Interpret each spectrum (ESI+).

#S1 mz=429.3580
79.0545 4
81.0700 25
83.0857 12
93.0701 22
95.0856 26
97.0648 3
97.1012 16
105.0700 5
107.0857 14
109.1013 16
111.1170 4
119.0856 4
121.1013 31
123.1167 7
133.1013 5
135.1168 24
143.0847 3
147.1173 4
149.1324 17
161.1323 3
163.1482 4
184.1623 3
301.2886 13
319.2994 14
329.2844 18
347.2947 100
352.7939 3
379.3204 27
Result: Likely formula C25H48O5 ([M+H]+, ion C25H49O5+). Likely class: Fatty Acyls. It comes off at 11.8 min.
Peaks: 79.0545: C6H7+ | 81.0700: C6H9+ | 83.0857: C6H11+ | 93.0701: C7H9+ | 95.0856: C7H11+ | 97.1012: C7H13+ | 105.0700: C8H9+ | 107.0857: C8H11+ | 109.1013: C8H13+ | 111.1170: C8H15+ | 121.1013: C9H13+ | 123.1167: C9H15+ | 133.1013: C10H13+ | 135.1168: C10H15+ | 147.1173: C11H15+ | 149.1324: C11H17+ | 301.2886: C22H37+ (C3H12O5 lost) | 319.2994: C22H39O+ (C3H10O4 lost) | 329.2844: C23H37O+ (C2H12O4 lost) | 347.2947: C23H39O2+ (C2H10O3 lost) | 379.3204: C24H43O3+ (CH6O2 lost)

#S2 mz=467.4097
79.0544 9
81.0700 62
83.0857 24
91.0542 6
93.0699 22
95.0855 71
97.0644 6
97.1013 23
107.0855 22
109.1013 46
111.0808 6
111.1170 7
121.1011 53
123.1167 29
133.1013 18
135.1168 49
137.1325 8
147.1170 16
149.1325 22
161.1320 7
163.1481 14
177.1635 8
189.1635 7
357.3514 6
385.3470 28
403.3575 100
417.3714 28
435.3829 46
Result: Likely formula C29H54O4 ([M+H]+, ion C29H55O4+). Likely class: Fatty Acyls. It comes off at 12.1 min.
Peaks: 79.0544: C6H7+ | 81.0700: C6H9+ | 83.0857: C6H11+ | 91.0542: C7H7+ | 93.0699: C7H9+ | 95.0855: C7H11+ | 97.0644: C6H9O+ | 97.1013: C7H13+ | 107.0855: C8H11+ | 109.1013: C8H13+ | 111.0808: C7H11O+ | 111.1170: C8H15+ | 121.1011: C9H13+ | 123.1167: C9H15+ | 133.1013: C10H13+ | 135.1168: C10H15+ | 137.1325: C10H17+ | 147.1170: C11H15+ | 149.1325: C11H17+ | 161.1320: C12H17+ | 163.1481: C12H19+ | 177.1635: C13H21+ | 189.1635: C14H21+ | 357.3514: C26H45+ (C3H10O4 lost) | 385.3470: C27H45O+ (C2H10O3 lost) | 403.3575: C27H47O2+ (C2H8O2 lost) | 435.3829: C28H51O3+ (CH4O lost)

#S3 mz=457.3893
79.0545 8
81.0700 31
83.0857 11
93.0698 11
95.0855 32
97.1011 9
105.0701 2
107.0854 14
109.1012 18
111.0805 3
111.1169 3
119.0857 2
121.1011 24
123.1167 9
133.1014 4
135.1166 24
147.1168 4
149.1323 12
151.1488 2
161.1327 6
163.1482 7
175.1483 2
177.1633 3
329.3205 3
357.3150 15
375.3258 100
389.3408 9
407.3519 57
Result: Likely formula C27H52O5 ([M+H]+, ion C27H53O5+). It comes off at 11.7 min.
Peaks: 79.0545: C6H7+ | 81.0700: C6H9+ | 83.0857: C6H11+ | 93.0698: C7H9+ | 95.0855: C7H11+ | 97.1011: C7H13+ | 107.0854: C8H11+ | 109.1012: C8H13+ | 121.1011: C9H13+ | 123.1167: C9H15+ | 135.1166: C10H15+ | 149.1323: C11H17+ | 161.1327: C12H17+ | 163.1482: C12H19+ | 357.3150: C25H41O+ (C2H12O4 lost) | 375.3258: C25H43O2+ (C2H10O3 lost) | 389.3408: C26H45O2+ (CH8O3 lost) | 407.3519: C26H47O3+ (CH6O2 lost)

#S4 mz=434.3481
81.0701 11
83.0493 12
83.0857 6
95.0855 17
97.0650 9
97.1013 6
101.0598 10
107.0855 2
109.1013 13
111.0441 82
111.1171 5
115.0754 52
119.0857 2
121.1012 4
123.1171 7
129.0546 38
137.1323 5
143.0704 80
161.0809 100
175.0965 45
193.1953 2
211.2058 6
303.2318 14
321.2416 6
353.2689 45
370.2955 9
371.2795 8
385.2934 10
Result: Likely formula C23H44O6 ([M+NH4]+, ion C23H48NO6+). It comes off at 11.3 min.
Peaks: 81.0701: C6H9+ | 83.0493: C5H7O+ | 83.0857: C6H11+ | 95.0855: C7H11+ | 97.0650: C6H9O+ | 97.1013: C7H13+ | 101.0598: C5H9O2+ | 109.1013: C8H13+ | 111.0441: C6H7O2+ | 111.1171: C8H15+ | 115.0754: C6H11O2+ | 123.1171: C9H15+ | 129.0546: C6H9O3+ | 137.1323: C10H17+ | 143.0704: C7H11O3+ | 161.0809: C7H13O4+ | 175.0965: C8H15O4+ | 211.2058: C14H27O+ | 303.2318: C20H31O2+ (C3H17NO4 lost) | 321.2416: C20H33O3+ (C3H15NO3 lost) | 353.2689: C21H37O4+ (C2H11NO2 lost) | 370.2955: C21H40NO4+ (C2H8O2 lost) | 371.2795: C21H39O5+ (C2H9NO lost)

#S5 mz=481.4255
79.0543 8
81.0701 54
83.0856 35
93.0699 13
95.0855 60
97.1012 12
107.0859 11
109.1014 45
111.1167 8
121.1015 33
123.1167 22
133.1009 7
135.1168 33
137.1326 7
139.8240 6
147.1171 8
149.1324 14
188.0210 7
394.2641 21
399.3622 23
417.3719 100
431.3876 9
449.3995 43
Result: Likely formula C30H56O4 ([M+H]+, ion C30H57O4+). Likely class: Fatty Acyls. It comes off at 12.4 min.
Peaks: 79.0543: C6H7+ | 81.0701: C6H9+ | 83.0856: C6H11+ | 93.0699: C7H9+ | 95.0855: C7H11+ | 97.1012: C7H13+ | 107.0859: C8H11+ | 109.1014: C8H13+ | 111.1167: C8H15+ | 121.1015: C9H13+ | 123.1167: C9H15+ | 133.1009: C10H13+ | 135.1168: C10H15+ | 137.1326: C10H17+ | 147.1171: C11H15+ | 149.1324: C11H17+ | 399.3622: C28H47O+ (C2H10O3 lost) | 417.3719: C28H49O2+ (C2H8O2 lost) | 431.3876: C29H51O2+ (CH6O2 lost) | 449.3995: C29H53O3+ (CH4O lost)

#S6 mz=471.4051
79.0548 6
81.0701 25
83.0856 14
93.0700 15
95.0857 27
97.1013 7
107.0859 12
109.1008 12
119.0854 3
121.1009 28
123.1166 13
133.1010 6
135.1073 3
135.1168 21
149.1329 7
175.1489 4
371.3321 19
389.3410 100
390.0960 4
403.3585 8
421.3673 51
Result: Ion formula probably C28H55O5+. It comes off at 12.0 min.
Peaks: 79.0548: C6H7+ | 81.0701: C6H9+ | 83.0856: C6H11+ | 93.0700: C7H9+ | 95.0857: C7H11+ | 97.1013: C7H13+ | 107.0859: C8H11+ | 109.1008: C8H13+ | 121.1009: C9H13+ | 123.1166: C9H15+ | 133.1010: C10H13+ | 135.1168: C10H15+ | 149.1329: C11H17+ | 175.1489: C13H19+ | 371.3321: C26H43O+ (C2H12O4 lost) | 389.3410: C26H45O2+ (C2H10O3 lost) | 403.3585: C27H47O2+ (CH8O3 lost) | 421.3673: C27H49O3+ (CH6O2 lost)

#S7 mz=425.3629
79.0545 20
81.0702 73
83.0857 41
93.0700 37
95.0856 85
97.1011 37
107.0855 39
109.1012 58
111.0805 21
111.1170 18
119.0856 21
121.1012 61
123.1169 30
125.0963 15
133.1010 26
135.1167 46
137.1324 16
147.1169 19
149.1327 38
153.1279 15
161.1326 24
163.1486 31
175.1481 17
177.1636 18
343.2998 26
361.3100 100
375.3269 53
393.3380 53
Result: Ion formula C26H49O4+; adduct and structure open. Likely class: Fatty Acyls. It comes off at 11.5 min.
Peaks: 79.0545: C6H7+ | 81.0702: C6H9+ | 83.0857: C6H11+ | 93.0700: C7H9+ | 95.0856: C7H11+ | 97.1011: C7H13+ | 107.0855: C8H11+ | 109.1012: C8H13+ | 111.0805: C7H11O+ | 111.1170: C8H15+ | 119.0856: C9H11+ | 121.1012: C9H13+ | 123.1169: C9H15+ | 125.0963: C8H13O+ | 133.1010: C10H13+ | 135.1167: C10H15+ | 137.1324: C10H17+ | 147.1169: C11H15+ | 149.1327: C11H17+ | 153.1279: C10H17O+ | 161.1326: C12H17+ | 163.1486: C12H19+ | 175.1481: C13H19+ | 177.1636: C13H21+ | 343.2998: C24H39O+ (C2H10O3 lost) | 361.3100: C24H41O2+ (C2H8O2 lost) | 375.3269: C25H43O2+ (CH6O2 lost)

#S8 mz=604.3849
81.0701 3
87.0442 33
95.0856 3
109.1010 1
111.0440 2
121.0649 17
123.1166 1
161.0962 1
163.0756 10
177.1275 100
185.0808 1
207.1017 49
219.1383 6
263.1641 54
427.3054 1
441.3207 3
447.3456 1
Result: Ion formula C34H54NO8+; adduct and structure open. Likely class: Benzene and substituted derivatives. It comes off at 11.3 min.
Peaks: 87.0442: C4H7O2+ | 121.0649: C8H9O+ | 163.0756: C10H11O2+ | 177.1275: C12H17O+ | 207.1017: C12H15O3+ | 219.1383: C14H19O2+ | 263.1641: C16H23O3+

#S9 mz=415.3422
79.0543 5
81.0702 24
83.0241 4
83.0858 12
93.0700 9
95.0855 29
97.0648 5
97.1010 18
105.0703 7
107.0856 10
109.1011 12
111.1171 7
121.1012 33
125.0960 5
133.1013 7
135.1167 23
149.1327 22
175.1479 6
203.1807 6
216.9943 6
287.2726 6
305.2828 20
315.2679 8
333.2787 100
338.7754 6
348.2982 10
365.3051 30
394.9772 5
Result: Likely formula C24H46O5 ([M+H]+, ion C24H47O5+). Likely class: Fatty Acyls. It comes off at 11.6 min.
Peaks: 79.0543: C6H7+ | 81.0702: C6H9+ | 83.0858: C6H11+ | 93.0700: C7H9+ | 95.0855: C7H11+ | 97.0648: C6H9O+ | 97.1010: C7H13+ | 105.0703: C8H9+ | 107.0856: C8H11+ | 109.1011: C8H13+ | 111.1171: C8H15+ | 121.1012: C9H13+ | 125.0960: C8H13O+ | 133.1013: C10H13+ | 135.1167: C10H15+ | 149.1327: C11H17+ | 175.1479: C13H19+ | 287.2726: C21H35+ (C3H12O5 lost) | 315.2679: C22H35O+ (C2H12O4 lost) | 333.2787: C22H37O2+ (C2H10O3 lost) | 365.3051: C23H41O3+ (CH6O2 lost)

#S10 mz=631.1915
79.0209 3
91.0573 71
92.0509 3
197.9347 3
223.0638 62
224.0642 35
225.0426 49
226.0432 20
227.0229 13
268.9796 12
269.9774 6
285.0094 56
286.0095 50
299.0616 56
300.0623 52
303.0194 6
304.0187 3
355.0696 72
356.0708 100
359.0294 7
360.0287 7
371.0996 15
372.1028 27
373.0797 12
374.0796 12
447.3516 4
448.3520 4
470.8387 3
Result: No annotation. It comes off at 12.1 min.

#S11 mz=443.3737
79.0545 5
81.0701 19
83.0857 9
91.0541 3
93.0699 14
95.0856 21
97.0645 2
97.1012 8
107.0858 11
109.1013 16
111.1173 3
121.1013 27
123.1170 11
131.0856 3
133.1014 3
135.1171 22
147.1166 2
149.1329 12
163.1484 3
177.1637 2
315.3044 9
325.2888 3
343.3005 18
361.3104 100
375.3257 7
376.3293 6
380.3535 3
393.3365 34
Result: Likely formula C26H50O5 ([M+H]+, ion C26H51O5+). It comes off at 11.7 min.
Peaks: 79.0545: C6H7+ | 81.0701: C6H9+ | 83.0857: C6H11+ | 93.0699: C7H9+ | 95.0856: C7H11+ | 97.1012: C7H13+ | 107.0858: C8H11+ | 109.1013: C8H13+ | 121.1013: C9H13+ | 123.1170: C9H15+ | 135.1171: C10H15+ | 149.1329: C11H17+ | 315.3044: C23H39+ (C3H12O5 lost) | 343.3005: C24H39O+ (C2H12O4 lost) | 361.3104: C24H41O2+ (C2H10O3 lost) | 375.3257: C25H43O2+ (CH8O3 lost) | 393.3365: C25H45O3+ (CH6O2 lost)

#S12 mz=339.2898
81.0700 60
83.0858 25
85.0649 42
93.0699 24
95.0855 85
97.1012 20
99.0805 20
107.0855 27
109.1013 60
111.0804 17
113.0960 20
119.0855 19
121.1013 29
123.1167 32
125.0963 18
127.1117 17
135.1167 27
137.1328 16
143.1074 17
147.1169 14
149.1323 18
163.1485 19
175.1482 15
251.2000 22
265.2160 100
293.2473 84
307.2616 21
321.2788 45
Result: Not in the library, but it fragments like FA 18:1 offset by +56.0262 = +C3H4O. Ion C21H39O3+, neutral C21H38O3. Treat the relationship as a lead only. It comes off at 11.4 min.
Peaks: 81.0700: C6H9+ | 83.0858: C6H11+ | 85.0649: C5H9O+ | 93.0699: C7H9+ | 95.0855: C7H11+ | 97.1012: C7H13+ | 99.0805: C6H11O+ | 107.0855: C8H11+ | 109.1013: C8H13+ | 111.0804: C7H11O+ | 113.0960: C7H13O+ | 119.0855: C9H11+ | 121.1013: C9H13+ | 123.1167: C9H15+ | 125.0963: C8H13O+ | 127.1117: C8H15O+ | 135.1167: C10H15+ | 137.1328: C10H17+ | 147.1169: C11H15+ (C10H24O3 lost) | 149.1323: C11H17+ (C10H22O3 lost) | 163.1485: C12H19+ (C9H20O3 lost) | 265.2160: C17H29O2+ (C4H10O lost) | 321.2788: C21H37O2+ (H2O lost)

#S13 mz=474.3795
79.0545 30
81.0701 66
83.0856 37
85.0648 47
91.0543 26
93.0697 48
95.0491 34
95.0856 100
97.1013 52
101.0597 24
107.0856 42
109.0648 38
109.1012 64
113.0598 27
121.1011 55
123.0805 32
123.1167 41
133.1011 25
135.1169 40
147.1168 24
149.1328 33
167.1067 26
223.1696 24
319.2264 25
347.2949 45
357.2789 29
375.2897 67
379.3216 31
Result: Ion formula probably C26H52NO6+. This ion alone may not settle the call. It comes off at 11.2 min.
Peaks: 79.0545: C6H7+ | 81.0701: C6H9+ | 83.0856: C6H11+ | 85.0648: C5H9O+ | 91.0543: C7H7+ | 93.0697: C7H9+ | 95.0491: C6H7O+ | 95.0856: C7H11+ | 97.1013: C7H13+ | 101.0597: C5H9O2+ | 107.0856: C8H11+ | 109.0648: C7H9O+ | 109.1012: C8H13+ | 113.0598: C6H9O2+ | 121.1011: C9H13+ | 123.0805: C8H11O+ | 123.1167: C9H15+ | 133.1011: C10H13+ | 135.1169: C10H15+ | 147.1168: C11H15+ | 149.1328: C11H17+ | 167.1067: C10H15O2+ | 223.1696: C14H23O2+ | 347.2949: C23H39O2+ (C3H13NO4 lost) | 357.2789: C24H37O2+ (C2H15NO4 lost) | 375.2897: C24H39O3+ (C2H13NO3 lost) | 379.3216: C24H43O3+ (C2H9NO3 lost)

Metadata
Source given for the study: environmental samples
MS platform: Q Exactive
Method: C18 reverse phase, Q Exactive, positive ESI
Extract: solid phase extraction (PPL), methanol
Material: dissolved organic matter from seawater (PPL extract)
Title: Lab ETNP 2017 and 2018
Accession: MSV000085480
